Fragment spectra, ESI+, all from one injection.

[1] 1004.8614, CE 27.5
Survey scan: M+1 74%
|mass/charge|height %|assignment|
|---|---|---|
|79.0548|36|C6H7+|
|81.0703|100|C6H9+|
|83.0860|44|C6H11+|
|91.9481|41||
|91.9541|80||
|93.0706|60|C7H9+|
|95.0862|83|C7H11+|
|102.0922|29||
|105.0708|26|C8H9+|
|107.0866|35|C8H11+|
|109.1017|63|C8H13+|
|117.0704|46|C9H9+|
|121.1015|55|C9H13+|
|123.1174|27|C9H15+|
|131.0865|48|C10H11+|
|135.1171|36|C10H15+|
|147.1169|28|C11H15+|
|272.2044|30||
|339.2920|39|C21H39O3+|
|728.2119|30||
Result: The ion is C65H114NO6+. Retention 21.0 min.

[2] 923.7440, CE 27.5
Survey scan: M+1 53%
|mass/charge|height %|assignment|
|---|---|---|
|64.9502|8||
|76.8952|9||
|77.8891|9||
|81.0703|8|C6H9+|
|91.9511|38||
|136.8388|8||
|210.2528|8||
|350.3440|9||
|531.5561|10||
|577.5184|23|C37H69O4+|
|599.4983|19||
|855.7449|100|C55H99O6+ (loss of C2H5K)|
Result: Ion formula probably C57H104KO6+. Retention 21.0 min.

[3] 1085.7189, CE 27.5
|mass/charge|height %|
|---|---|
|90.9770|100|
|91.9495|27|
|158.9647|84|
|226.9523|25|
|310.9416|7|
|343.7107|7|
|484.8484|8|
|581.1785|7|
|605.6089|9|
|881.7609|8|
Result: Not annotated. Retention 21.1 min.

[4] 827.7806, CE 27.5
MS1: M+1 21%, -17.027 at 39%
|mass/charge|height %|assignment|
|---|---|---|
|71.0862|34|C5H11+|
|81.0702|16|C6H9+|
|83.0861|25|C6H11+|
|85.1017|41|C6H13+|
|91.9516|57||
|95.0863|36|C7H11+|
|96.0893|13||
|109.1018|33|C8H13+|
|110.1054|12||
|181.0858|15|C10H13O3+|
|239.2390|18|C16H31O+|
|240.2427|15||
|241.2463|16||
|416.0648|13||
|549.2856|13||
|552.5108|44||
|553.5120|100||
|554.5152|88|C34H68NO4+|
|672.2051|13||
Result: The ion is C50H103N2O6+. Another ion of the same compound would help confirm this. Retention 21.1 min.

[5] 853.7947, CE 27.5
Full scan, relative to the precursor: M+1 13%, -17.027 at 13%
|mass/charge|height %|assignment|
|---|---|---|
|67.0548|14|C5H7+|
|69.0704|22|C5H9+|
|71.0857|34|C5H11+|
|81.0701|33|C6H9+|
|82.0735|12||
|83.0858|33|C6H11+|
|85.1013|30|C6H13+|
|91.9524|27||
|95.0859|65|C7H11+|
|96.0895|20||
|97.1018|23|C7H13+|
|109.1020|25|C8H13+|
|110.1051|19||
|123.1177|18|C9H15+|
|239.2388|17|C16H31O+|
|266.2576|13||
|552.5092|39||
|553.5085|51||
|554.5106|32||
|578.5258|54||
|579.5267|98||
|580.5316|100|C36H70NO4+|
Result: The ion is C52H105N2O6+. Another ion of the same compound would help confirm this. Retention 21.2 min.

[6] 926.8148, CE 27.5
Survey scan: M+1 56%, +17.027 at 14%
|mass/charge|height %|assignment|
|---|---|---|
|67.0546|54|C5H7+|
|69.0702|42|C5H9+|
|71.0860|51|C5H11+|
|81.0702|100|C6H9+|
|83.0857|59|C6H11+|
|85.1014|45|C6H13+|
|91.9504|71||
|93.0704|36|C7H9+|
|95.0858|91|C7H11+|
|97.1017|62|C7H13+|
|105.0703|37|C8H9+|
|109.1018|81|C8H13+|
|119.0859|33|C9H11+|
|121.1014|72|C9H13+|
|123.1173|48|C9H15+|
|133.1013|45|C10H13+|
|135.1174|47|C10H15+|
|203.1803|49|C15H23+|
|341.3056|34|C21H41O3+|
|579.5345|50|C37H71O4+|
|605.5461|63||
|627.5297|40||
Result: Ion formula probably C59H108NO6+. Retention 21.2 min.

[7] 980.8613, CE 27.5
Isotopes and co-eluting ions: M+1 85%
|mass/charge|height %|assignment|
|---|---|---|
|69.0702|41|C5H9+|
|71.0858|32|C5H11+|
|81.0701|100|C6H9+|
|83.0858|70|C6H11+|
|85.1014|27|C6H13+|
|93.0703|52|C7H9+|
|95.0858|98|C7H11+|
|97.1016|44|C7H13+|
|105.0703|30|C8H9+|
|107.0859|42|C8H11+|
|109.1014|51|C8H13+|
|111.1173|28|C8H15+|
|117.0701|25|C9H9+|
|121.1016|64|C9H13+|
|131.0862|25|C10H11+|
|133.1020|24|C10H13+|
|135.1171|48|C10H15+|
|149.1328|33|C11H17+|
|265.2521|29|C18H33O+|
|339.2912|36|C21H39O3+|
|605.5495|47|C39H73O4+|
|681.5765|56||
Result: Ion formula probably C63H114NO6+. Retention 21.3 min.

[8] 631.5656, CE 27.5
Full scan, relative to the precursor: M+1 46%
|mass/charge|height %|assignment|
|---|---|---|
|55.0547|21|C4H7+|
|57.0703|28|C4H9+|
|67.0545|46|C5H7+|
|69.0702|78|C5H9+|
|71.0858|17|C5H11+|
|81.0702|80|C6H9+|
|83.0858|89|C6H11+|
|85.1014|14|C6H13+|
|91.9507|36||
|93.0703|18|C7H9+|
|95.0858|100|C7H11+|
|97.1016|78|C7H13+|
|107.0860|17|C8H11+|
|109.1016|63|C8H13+|
|111.1172|27|C8H15+|
|121.1016|55|C9H13+|
|123.1171|25|C9H15+|
|135.1172|42|C10H15+|
|149.1329|24|C11H17+|
|265.2532|20|C18H33O+|
|293.2837|19|C20H37O+|
|631.5671|74|precursor|
Result: C41H75O4+; most likely C41H76O5 as [M+H-H2O]+. No structure assigned. Class: Glycerolipids. Retention 21.4 min.

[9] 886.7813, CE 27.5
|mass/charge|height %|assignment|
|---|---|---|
|71.0858|51|C5H11+|
|80.8750|9||
|81.0703|11|C6H9+|
|85.1015|40|C6H13+|
|91.9479|23||
|91.9544|44||
|95.0858|12|C7H11+|
|109.1018|11|C8H13+|
|126.9575|8||
|135.1173|10|C10H15+|
|456.4339|10||
|552.6109|10|C37H78NO+|
|571.5469|15||
|579.5309|16|C35H72NaO4+|
|580.5380|10||
|589.5546|29||
|599.5080|14||
|601.5085|9||
|627.6196|13||
|718.6302|11|C43H85NNaO5+|
|734.7215|12||
|886.7827|100|precursor|
Result: The ion is C54H105NNaO6+. Another ion of the same compound would help confirm this. Retention 21.4 min.

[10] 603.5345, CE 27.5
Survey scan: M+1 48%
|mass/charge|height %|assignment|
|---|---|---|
|55.0548|27|C4H7+|
|57.0704|38|C4H9+|
|67.0546|42|C5H7+|
|69.0703|62|C5H9+|
|71.0858|24|C5H11+|
|81.0702|79|C6H9+|
|83.0858|71|C6H11+|
|85.1015|21|C6H13+|
|91.9495|18||
|93.0703|21|C7H9+|
|95.0859|100|C7H11+|
|97.1015|63|C7H13+|
|107.0860|18|C8H11+|
|109.1016|54|C8H13+|
|111.1171|26|C8H15+|
|121.1016|42|C9H13+|
|123.1175|24|C9H15+|
|135.1173|36|C10H15+|
|149.1326|25|C11H17+|
|247.2442|13|C18H31+|
|265.2534|23|C18H33O+|
|603.5381|64|precursor|
Result: C39H71O4+; most likely C39H72O5 as [M+H-H2O]+. No structure assigned. Class: Glycerolipids. Retention 21.5 min.

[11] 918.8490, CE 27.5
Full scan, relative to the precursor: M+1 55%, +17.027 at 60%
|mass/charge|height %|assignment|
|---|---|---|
|67.0545|54|C5H7+|
|71.0855|38|C5H11+|
|81.0703|62|C6H9+|
|83.0858|60|C6H11+|
|85.1013|32|C6H13+|
|91.9479|57||
|91.9541|97||
|93.0706|37|C7H9+|
|95.0859|99|C7H11+|
|97.1014|75|C7H13+|
|109.1015|71|C8H13+|
|121.1020|54|C9H13+|
|151.1488|37|C11H19+|
|249.9988|31||
|352.0560|31||
|429.8810|33||
|575.5074|71|C37H67O4+|
|617.5496|44|C40H73O4+|
|619.5670|46|C40H75O4+|
|621.5818|100|C40H77O4+|
|645.5797|66|C42H77O4+|
|647.5928|42||
Result: The ion is C58H112NO6+. Class: Glycerolipids. Retention 21.7 min.

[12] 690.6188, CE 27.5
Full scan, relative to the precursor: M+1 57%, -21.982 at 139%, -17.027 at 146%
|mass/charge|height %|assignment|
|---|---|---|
|55.0734|9||
|65.9302|8||
|70.9176|8||
|71.9039|11||
|83.0855|12|C6H11+|
|91.9488|36||
|91.9551|21||
|93.0370|16||
|97.1018|14|C7H13+|
|109.1020|14|C8H13+|
|135.1174|23|C10H15+|
|147.1171|39|C11H15+|
|149.1328|14|C11H17+|
|161.1331|37|C12H17+|
|175.1482|17|C13H19+|
|203.1797|14|C15H23+|
|243.2115|14|C18H27+|
|277.8297|10||
|317.7631|11||
|369.3530|100|C27H45+|
|595.5342|12|C40H69NO2+•|
Result: [M+NH4]+ of CE 20:4, C47H76O2. Retention 21.7 min.

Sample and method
MS platform: Thermo Q Exactive Orbitrap
Run type: pooled QC
This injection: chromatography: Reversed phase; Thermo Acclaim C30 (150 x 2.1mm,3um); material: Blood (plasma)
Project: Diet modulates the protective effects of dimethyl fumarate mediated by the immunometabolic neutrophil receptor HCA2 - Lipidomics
